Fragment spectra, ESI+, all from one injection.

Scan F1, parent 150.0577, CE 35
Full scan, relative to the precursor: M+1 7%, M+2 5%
	104.0528|100 C4H10NS+
	133.0313|73 C5H9O2S+
	102.0550|25 C4H8NO2+
	56.0501|21 C3H6N+
	150.0577|16 C5H12NO2S+ precursor
	61.0112|15 C2H5S+
	87.0265|7 C4H7S+
	74.0604|5 C3H8NO+
Interpretation: Level 2: Methionine | C5H11NO2S | [M+H]+ | C(CC(N)C(=O)O)SC. Belongs to Carboxylic acids and derivatives. RT 4.6 min.

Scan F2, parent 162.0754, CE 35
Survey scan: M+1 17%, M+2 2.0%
	84.0447|100 C4H6NO+
	116.0705|93 C5H10NO2+
	130.0495|44 C5H8NO3+
	145.0492|17 C6H9O4+
	162.0756|16 C6H12NO4+ precursor
	102.0551|4 C4H8NO2+
	56.0500|4 C3H6N+
Interpretation: Level 2: Glutamic acid gamma methyl ester | C6H11NO4 | [M+H]+ | COC(=O)CCC(N)C(=O)O. RT 4.8 min.

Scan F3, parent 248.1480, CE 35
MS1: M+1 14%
	85.0287|100 C4H5O2+
	248.1484|42 C11H22NO5+ precursor
	103.0390|19 C4H7O3+
	189.0751|19 C8H13O5+
	60.0813|8 C3H10N+
	145.0490|8
	144.1016|6 C7H14NO2+
	87.0443|4
Interpretation: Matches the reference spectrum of CAR 4:0;O: C11H21NO5, ion [M+H]+. (acylcarnitine). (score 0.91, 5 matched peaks). RT 4.8 min.

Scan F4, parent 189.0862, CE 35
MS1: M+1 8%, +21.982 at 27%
	130.0496|100 C5H8NO3+
	84.0447|19 C4H6NO+
	147.0759|4 C5H11N2O3+
Interpretation: [M+H]+ of Aceglutamide (C7H12N2O4); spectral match. CC(=O)NC(CCC(N)=O)C(=O)O Regioisomers cannot be ruled out by MS2. Compound class: Organic acids and derivatives / Carboxylic acids and derivatives. RT 4.8 min.

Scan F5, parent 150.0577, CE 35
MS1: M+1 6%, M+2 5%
	104.0529|100 C4H10NS+
	133.0314|76 C5H9O2S+
	56.0501|25 C3H6N+
	102.0550|24 C4H8NO2+
	61.0112|15 C2H5S+
	150.0580|14 C5H12NO2S+ precursor
	87.0265|7 C4H7S+
	74.0606|5 C3H8NO+
Interpretation: Methionine, C5H11NO2S, [M+H]+, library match (level 2). SMILES CSCCC(N)C(=O)O. Class: Carboxylic acids and derivatives. RT 5.0 min.

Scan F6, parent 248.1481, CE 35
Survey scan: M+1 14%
	85.0287|100 C4H5O2+
	248.1485|45 C11H22NO5+ precursor
	189.0752|20 C8H13O5+
	103.0390|20 C4H7O3+
	60.0814|8 C3H10N+
	145.0490|7
	144.1014|6 C7H14NO2+
	87.0443|5
	124.0867|4
Interpretation: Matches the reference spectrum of CAR 4:0;O: C11H21NO5, ion [M+H]+. Only the carbons, unsaturation and extra oxygens of the chain are known. Belongs to acylcarnitine. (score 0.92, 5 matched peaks). RT 5.1 min.

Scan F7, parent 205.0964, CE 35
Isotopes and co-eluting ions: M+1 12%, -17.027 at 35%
	188.0701|100 C11H10NO2+
	146.0597|90 C9H8NO+
	144.0804|16 C10H10N+
	159.0914|11 C10H11N2+
	118.0650|7 C8H8N+
	85.0287|6
	170.0595|6 C11H8NO+
	132.0805|5 C9H10N+
Interpretation: Neutral formula C11H12N2O2 ([M+H]+); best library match Tryptophan, SMILES C(c1c[nH]c2ccccc12)C(N)C(=O)O. Alternative with the same formula: O=C(O)CNCc1c[nH]c2ccccc12. Compound class: Organoheterocyclic compounds / Indoles and derivatives. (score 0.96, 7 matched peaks). RT 5.2 min.

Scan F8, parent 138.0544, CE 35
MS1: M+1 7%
	138.0546|100 C7H8NO2+ precursor
	94.0654|2 C6H8N+
	110.0601|2 C6H8NO+
	92.0498|1 C6H6N+
Interpretation: The ion is C7H8NO2+. Likely class: Pyridines and derivatives. (p = 1.00). RT 5.2 min.

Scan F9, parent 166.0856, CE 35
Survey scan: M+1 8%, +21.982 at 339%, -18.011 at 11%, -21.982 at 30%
	166.0857|100 C9H12NO2+ precursor
	120.0807|13 C8H10N+
	73.0652|9 C4H9O+
	121.0884|7 C8H11N+•
	124.0866|4
	118.0859|3
	74.0603|2 C3H8NO+
	60.9889|1
	107.0500|1 C7H7O+
Interpretation: The ion is C9H12NO2+. (p = 0.98). RT 5.4 min.
Structure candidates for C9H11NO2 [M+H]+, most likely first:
- 2-(4-aminophenyl)propanoic acid, CC(C(=O)O)c1ccc(N)cc1, p=24%
- Phenylalanine, NC(Cc1ccccc1)C(=O)O, p=7%
- other, p=69%

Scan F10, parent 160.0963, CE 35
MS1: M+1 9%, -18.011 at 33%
	98.0967|100 C6H12N+
	84.0449|79 C4H6NO+
	116.0708|75 C5H10NO2+
	144.1021|35
	88.0399|21 C3H6NO2+
	110.8790|18
Interpretation: The ion is C7H14NO3+. (p = 1.00). RT 5.5 min.

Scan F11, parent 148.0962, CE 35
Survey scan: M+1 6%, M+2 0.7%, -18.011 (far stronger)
	74.0241|100 C2H4NO2+
	130.0859|12 C6H12NO2+
	148.0964|10 C6H14NO3+ precursor
Interpretation: Level 3: C6H13NO3 | [M+H]+ | Hydroxyisoleucine or isomer | CC(O)C(C)C(N)C(=O)O. Compound class: Carboxylic acids and derivatives. RT 5.5 min.

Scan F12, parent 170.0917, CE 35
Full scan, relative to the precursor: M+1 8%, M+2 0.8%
	170.0918|100 C7H12N3O2+ precursor
	109.0760|43 C6H9N2+
	96.0682|34
	126.1022|25 C6H12N3+
	97.0762|10 C5H9N2+
	124.0866|6 C6H10N3+
	125.0707|5 C6H9N2O+
	153.0656|3 C7H9N2O2+
	83.0606|2 C4H7N2+
	95.0605|2 C5H7N2+
Interpretation: [M+H]+, C7H11N3O2, Cn1cncc1CC(N)C(=O)O, 3-methylhistidine [level 2] Could also be 1-Methyl-L-histidine (Cn1cnc(CC(N)C(=O)O)c1). (Carboxylic acids and derivatives). RT 5.6 min.

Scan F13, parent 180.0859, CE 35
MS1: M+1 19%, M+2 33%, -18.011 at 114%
	85.0288|100 C4H5O2+
	145.0494|72 C6H9O4+
	127.0391|60 C6H7O3+
	89.0603|50 C4H9O2+
	163.0863|38
	69.0341|35 C4H5O+
	56.9656|31
	71.9950|30
	121.0865|30 C5H13O3+
	68.9830|24
Interpretation: The ion is C6H14NO5+. (p = 1.00). RT 5.6 min.

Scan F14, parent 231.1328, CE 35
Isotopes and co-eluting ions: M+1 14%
	116.0705|100 C5H10NO2+
	70.0656|16 C4H8N+
Interpretation: The ion is C10H19N2O4+. Likely class: Carboxylic acids and derivatives. (p = 1.00). RT 5.8 min.

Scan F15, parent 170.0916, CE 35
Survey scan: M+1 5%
	170.0920|100 C7H12N3O2+ precursor
	124.0867|88 C6H10N3+
	109.0760|47 C6H9N2+
	96.0683|28
	126.1023|21 C6H12N3+
	97.0761|8 C5H9N2+
	125.0707|4 C6H9N2O+
Interpretation: Putatively 3-methylhistidine (C7H11N3O2, [M+H]+): Cn1cncc1CC(N)C(=O)O The spectrum does not separate it from 1-Methyl-L-histidine (Cn1cnc(CC(N)C(=O)O)c1). Belongs to Organic acids and derivatives > Carboxylic acids and derivatives. RT 5.9 min.

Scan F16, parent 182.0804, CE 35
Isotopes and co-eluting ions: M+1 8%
	136.0753|100 C8H10NO+
	165.0541|38 C9H9O3+
	123.0438|37 C7H7O2+
	147.0435|19 C9H7O2+
	119.0490|19 C8H7O+
	91.0544|6 C7H7+
Interpretation: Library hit: Tyrosine; C9H11NO3; [M+H]+; NC(Cc1ccc(O)cc1)C(=O)O. (Organic acids and derivatives / Carboxylic acids and derivatives). RT 6.0 min.

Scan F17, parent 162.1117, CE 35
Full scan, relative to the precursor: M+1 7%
	162.1119|100 C7H16NO3+ precursor
	103.0391|18 C4H7O3+
	60.0814|7 C3H10N+
	102.0914|5 C5H12NO+
	85.0287|3 C4H5O2+
Interpretation: The ion is C7H16NO3+. (p = 1.00). RT 6.0 min.

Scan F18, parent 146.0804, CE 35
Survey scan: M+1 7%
	100.0758|100 C5H10NO+
	146.0807|89 C6H12NO3+ precursor
	128.0702|5 C6H10NO2+
	87.0444|5 C4H7O2+
Interpretation: C6H12NO3+; most likely C6H11NO3 as [M+H]+. No structure assigned. Likely class: Carboxylic acids and derivatives. (p = 0.96). RT 6.0 min.
Structure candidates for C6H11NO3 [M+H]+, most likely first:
- CN1CC(O)CC1C(=O)O, p=30%
- O=C(O)C1CCC(O)CN1, p=9%
- other, p=61%

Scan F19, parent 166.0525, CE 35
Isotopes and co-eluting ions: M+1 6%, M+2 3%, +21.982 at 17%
	74.0241|100 C2H4NO2+
	102.0550|27 C4H8NO2+
	149.0262|27 C5H9O3S+
	75.0267|20
	166.0529|15 C5H12NO3S+ precursor
	56.0501|9 C3H6N+
	73.0652|4
Interpretation: Methionine sulfoxide, C5H11NO3S, [M+H]+, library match (level 2). SMILES CS(=O)CCC(N)C(=O)O. Belongs to Organic acids and derivatives / Carboxylic acids and derivatives. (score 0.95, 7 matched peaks). RT 6.1 min.

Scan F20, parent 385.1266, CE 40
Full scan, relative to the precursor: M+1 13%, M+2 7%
	136.0614|100 C5H6N5+ protonated adenine
	134.0266|80 C4H8NO2S+
	88.0218|32 C3H6NS+
Interpretation: [M+H]+ of C14H20N6O5S: S-adenosylhomocysteine, Nc1ncnc2c1ncn2C1OC(CSCCC(N)C(=O)O)C(O)C1O. Likely class: 5'-deoxyribonucleosides. (p = 0.91). RT 6.1 min.
Structure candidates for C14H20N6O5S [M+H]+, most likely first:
- S-adenosylhomocysteine, Nc1ncnc2c1ncn2C1OC(CSCCC(N)C(=O)O)C(O)C1O, p=91%
- other, p=9%

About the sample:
Species: Mus musculus
Mass spectrometer: Thermo Q Exactive Orbitrap
Health: diabetic pregnancy (hyperglycemic)
Genotype: Akita diabetic dam
Time: embryonic day 15
Treatment: 13C-glucose infusion of dam for 3 hours
Material: fetal brain
Study: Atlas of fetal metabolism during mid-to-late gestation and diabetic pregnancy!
